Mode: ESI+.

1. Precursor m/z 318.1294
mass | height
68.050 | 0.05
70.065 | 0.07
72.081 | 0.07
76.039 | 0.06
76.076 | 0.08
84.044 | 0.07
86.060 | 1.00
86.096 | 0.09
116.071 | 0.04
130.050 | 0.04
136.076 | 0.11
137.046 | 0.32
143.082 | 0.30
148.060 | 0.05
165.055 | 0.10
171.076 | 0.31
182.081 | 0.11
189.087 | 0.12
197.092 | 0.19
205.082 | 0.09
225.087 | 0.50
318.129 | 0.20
Ion C12H20N3O7+, likely [M+H]+ of C12H19N3O7; structure open. Class: Carboxylic acids and derivatives. Retention 20 s.
Possible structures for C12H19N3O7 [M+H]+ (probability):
- O=C(O)CCC(NC(=O)C1CC(O)CN1)C(=O)NCC(=O)O (in silico): 0.19
- NCC(=O)N1CC(O)CC1C(=O)NC(CCC(=O)O)C(=O)O: 0.07
- none of these: 0.74
Peaks:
- 68.050 = C4H6N+
- 70.065 = C4H8N+
- 72.081 = C4H10N+
- 76.039 = C2H6NO2+
- 76.076 = C3H10NO+
- 84.044 = C4H6NO+
- 86.060 = C4H8NO+
- 86.096 = C5H12N+
- 116.071 = C5H10NO2+
- 130.050 = C5H8NO3+
- 136.076 = C8H10NO+
- 143.082 = C6H11N2O2+
- 148.060 = C5H10NO4+
- 165.055 = C9H9O3+
- 171.076 = C7H11N2O3+
- 182.081 = C9H12NO3+
- 189.087 = C7H13N2O4+
- 197.092 = C9H13N2O3+
- 205.082 = C7H13N2O5+
- 225.087 = C10H13N2O4+ loss of C2H7NO3
- 318.129 = C12H20N3O7+ precursor

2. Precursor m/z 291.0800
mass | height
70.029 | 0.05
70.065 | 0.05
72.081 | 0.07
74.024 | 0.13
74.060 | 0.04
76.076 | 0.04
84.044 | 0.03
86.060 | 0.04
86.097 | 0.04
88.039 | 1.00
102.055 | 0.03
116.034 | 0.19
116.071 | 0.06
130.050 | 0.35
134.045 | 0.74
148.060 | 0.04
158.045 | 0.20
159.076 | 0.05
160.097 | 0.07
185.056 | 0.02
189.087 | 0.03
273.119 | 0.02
Formula only (level 4): C10H14N2O8, [M+H]+. Retention 19 s.
Peaks:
- 70.029 = C3H4NO+
- 70.065 = C4H8N+
- 72.081 = C4H10N+
- 74.024 = C2H4NO2+
- 86.060 = C4H8NO+
- 88.039 = C3H6NO2+
- 116.034 = C4H6NO3+
- 116.071 = C5H10NO2+
- 130.050 = C5H8NO3+
- 134.045 = C4H8NO4+
- 148.060 = C5H10NO4+
- 158.045 = C6H8NO4+
- 159.076 = C6H11N2O3+
- 160.097 = C7H14NO3+

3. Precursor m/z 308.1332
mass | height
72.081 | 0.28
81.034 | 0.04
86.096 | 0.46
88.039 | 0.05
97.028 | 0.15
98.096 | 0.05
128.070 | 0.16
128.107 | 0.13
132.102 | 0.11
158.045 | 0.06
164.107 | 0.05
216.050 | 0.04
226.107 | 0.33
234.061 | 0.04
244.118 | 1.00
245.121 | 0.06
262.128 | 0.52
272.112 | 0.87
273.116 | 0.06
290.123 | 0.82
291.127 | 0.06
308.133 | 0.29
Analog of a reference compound (CC(C)(C)C(N)C(=O)OCC(=O)C(O)C(O)C(O)CO); mass difference +13.9793, +O -H2. That gives C12H21NO8 ([M+H]+). The formula is firmer than the structure. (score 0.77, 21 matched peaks). Retention 24 s.
Peaks:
- 86.096 = C5H12N+
- 97.028 = C5H5O2+
- 98.096 = C6H12N+
- 128.107 = C7H14NO+
- 132.102 = C6H14NO2+
- 164.107 = C10H14NO+
- 226.107 = C11H16NO4+ loss of CH6O4
- 244.118 = C11H18NO5+ loss of CH2O2 + H2O
- 262.128 = C11H20NO6+ loss of CH2O2
- 272.112 = C12H18NO6+ loss of 2 H2O
- 290.123 = C12H20NO7+ loss of H2O
- 308.133 = C12H22NO8+ precursor

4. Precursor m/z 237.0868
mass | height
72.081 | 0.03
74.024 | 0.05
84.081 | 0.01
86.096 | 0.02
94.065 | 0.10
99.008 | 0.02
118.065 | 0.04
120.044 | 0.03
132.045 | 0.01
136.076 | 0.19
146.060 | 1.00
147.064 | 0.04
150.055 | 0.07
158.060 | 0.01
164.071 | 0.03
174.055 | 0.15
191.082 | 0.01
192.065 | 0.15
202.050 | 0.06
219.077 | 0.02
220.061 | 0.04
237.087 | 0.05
Level 2: Formylkynurenine | C11H12N2O4 | [M+H]+ | NC(CC(=O)c1ccccc1NC=O)C(=O)O. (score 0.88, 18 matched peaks). Retention 24 s.
Peaks:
- 74.024 = C2H4NO2+
- 84.081 = C5H10N+
- 94.065 = C6H8N+
- 99.008 = C4H3O3+
- 118.065 = C8H8N+
- 120.044 = C7H6NO+ (piece *c1ccccc1NC=O)
- 132.045 = C8H6NO+
- 136.076 = C8H10NO+
- 146.060 = C9H8NO+ loss of C2H5NO3
- 150.055 = C8H8NO2+ (piece *C(=O)c1ccccc1NC=O)
- 164.071 = C9H10NO2+ (piece *CC(=O)c1ccccc1NC=O)
- 174.055 = C10H8NO2+ loss of CH5NO2
- 191.082 = C10H11N2O2+ loss of CH2O2
- 192.065 = C10H10NO3+ loss of CH3NO
- 202.050 = C11H8NO3+ loss of H2O + NH3
- 220.061 = C11H10NO4+ loss of NH3
- 237.087 = C11H13N2O4+ precursor

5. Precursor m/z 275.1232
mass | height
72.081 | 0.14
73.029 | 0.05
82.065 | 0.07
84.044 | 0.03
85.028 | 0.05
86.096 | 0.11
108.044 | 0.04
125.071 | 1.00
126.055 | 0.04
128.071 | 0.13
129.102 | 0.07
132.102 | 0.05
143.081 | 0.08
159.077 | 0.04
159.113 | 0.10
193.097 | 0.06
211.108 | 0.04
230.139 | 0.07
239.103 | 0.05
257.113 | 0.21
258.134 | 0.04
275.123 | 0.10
Ion C11H19N2O6+, likely [M+H]+ of C11H18N2O6; structure open. Retention 22 s.
Peaks:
- 72.081 = C4H10N+
- 73.029 = C3H5O2+
- 82.065 = C5H8N+
- 85.028 = C4H5O2+
- 86.096 = C5H12N+
- 108.044 = C6H6NO+
- 125.071 = C6H9N2O+
- 126.055 = C6H8NO2+
- 128.071 = C6H10NO2+
- 129.102 = C6H13N2O+
- 132.102 = C6H14NO2+
- 143.081 = C6H11N2O2+
- 159.077 = C6H11N2O3+
- 159.113 = C7H15N2O2+
- 193.097 = C10H13N2O2+ loss of CH6O4
- 211.108 = C10H15N2O3+ loss of CH2O2 + H2O
- 239.103 = C11H15N2O4+ loss of 2 H2O
- 257.113 = C11H17N2O5+ loss of H2O
- 275.123 = C11H19N2O6+ precursor

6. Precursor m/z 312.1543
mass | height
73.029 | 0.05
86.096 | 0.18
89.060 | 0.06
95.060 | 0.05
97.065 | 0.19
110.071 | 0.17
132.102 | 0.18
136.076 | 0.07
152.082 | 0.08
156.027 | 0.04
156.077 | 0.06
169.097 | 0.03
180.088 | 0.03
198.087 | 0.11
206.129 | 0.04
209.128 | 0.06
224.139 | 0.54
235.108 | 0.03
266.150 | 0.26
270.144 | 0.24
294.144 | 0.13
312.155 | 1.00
Ion C14H22N3O5+, likely [M+H]+ of C14H21N3O5; structure open. Class: Carboxylic acids and derivatives. Retention 22 s.
Possible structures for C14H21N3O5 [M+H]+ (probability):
- O=C(O)CCCCCCC(=O)NC(Cc1cnc[nH]1)C(=O)O (in silico): 0.09
- COC(=O)CCCCCC(=O)NC(Cc1cnc[nH]1)C(=O)O (in silico): 0.03
- none of these: 0.88
Peaks:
- 73.029 = C3H5O2+
- 86.096 = C5H12N+
- 89.060 = C4H9O2+
- 95.060 = C5H7N2+
- 97.065 = C6H9O+
- 110.071 = C5H8N3+
- 132.102 = C6H14NO2+
- 136.076 = C8H10NO+
- 152.082 = C7H10N3O+
- 156.077 = C6H10N3O2+
- 169.097 = C8H13N2O2+
- 198.087 = C8H12N3O3+
- 206.129 = C11H16N3O+
- 209.128 = C11H17N2O2+
- 224.139 = C11H18N3O2+ loss of C3H4O3
- 235.108 = C12H15N2O3+ loss of C2H7NO2
- 266.150 = C13H20N3O3+ loss of CH2O2
- 270.144 = C12H20N3O4+ loss of C2H2O
- 294.144 = C14H20N3O4+ loss of H2O
- 312.155 = C14H22N3O5+ precursor

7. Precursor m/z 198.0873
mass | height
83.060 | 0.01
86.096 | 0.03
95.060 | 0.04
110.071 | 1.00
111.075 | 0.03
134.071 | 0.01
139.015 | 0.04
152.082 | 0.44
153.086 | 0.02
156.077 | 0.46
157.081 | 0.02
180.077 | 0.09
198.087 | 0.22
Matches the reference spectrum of N-Acetylhistidine. Formula C8H11N3O3, ion [M+H]+, structure CC(=O)NC(Cc1cnc[nH]1)C(=O)O. (Carboxylic acids and derivatives). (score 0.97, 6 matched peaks). Retention 16 s.
Peaks:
- 95.060 = C5H7N2+
- 110.071 = C5H8N3+ histidine immonium
- 134.071 = C7H8N3+ loss of CH2O2 + H2O
- 152.082 = C7H10N3O+ loss of CH2O2
- 156.077 = C6H10N3O2+ loss of C2H2O
- 180.077 = C8H10N3O2+ loss of H2O
- 198.087 = C8H12N3O3+ precursor

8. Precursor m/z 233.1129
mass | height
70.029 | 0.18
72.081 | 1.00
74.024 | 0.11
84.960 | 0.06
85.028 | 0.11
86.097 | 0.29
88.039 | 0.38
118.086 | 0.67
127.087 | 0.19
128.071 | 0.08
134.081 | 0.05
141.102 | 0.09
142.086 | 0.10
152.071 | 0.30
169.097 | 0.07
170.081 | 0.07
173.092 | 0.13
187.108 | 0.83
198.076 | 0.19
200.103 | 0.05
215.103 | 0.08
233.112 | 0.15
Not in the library, but it fragments like aspartylleucine (CC(C)CC(NC(=O)C(N)CC(=O)O)C(=O)O) offset by -14.0157 = -CH2. So [M+H]+ of C9H16N2O5. Treat the relationship as a lead only. Retention 24 s.
Peaks:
- 70.029 = C3H4NO+
- 72.081 = C4H10N+
- 74.024 = C2H4NO2+
- 86.097 = C5H12N+
- 88.039 = C3H6NO2+
- 118.086 = C5H12NO2+
- 127.087 = C6H11N2O+
- 141.102 = C7H13N2O+ loss of C2H4O4
- 142.086 = C7H12NO2+ loss of C2H5NO3
- 152.071 = C8H10NO2+ loss of CH7NO3
- 169.097 = C8H13N2O2+ loss of CH2O2 + H2O
- 170.081 = C8H12NO3+ loss of CH5NO2
- 173.092 = C7H13N2O3+ loss of C2H4O2
- 187.108 = C8H15N2O3+ loss of CH2O2
- 198.076 = C9H12NO4+ loss of H2O + NH3
- 215.103 = C9H15N2O4+ loss of H2O
- 233.112 = C9H17N2O5+ precursor

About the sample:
Source given for the study: environmental samples
MS platform: Q Exactive
Preparation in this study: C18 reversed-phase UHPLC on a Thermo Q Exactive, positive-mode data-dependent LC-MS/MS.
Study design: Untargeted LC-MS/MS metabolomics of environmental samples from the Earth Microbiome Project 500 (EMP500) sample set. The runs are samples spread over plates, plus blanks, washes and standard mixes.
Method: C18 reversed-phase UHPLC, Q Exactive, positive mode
Project: EMP 500 Metabolomics
Keywords: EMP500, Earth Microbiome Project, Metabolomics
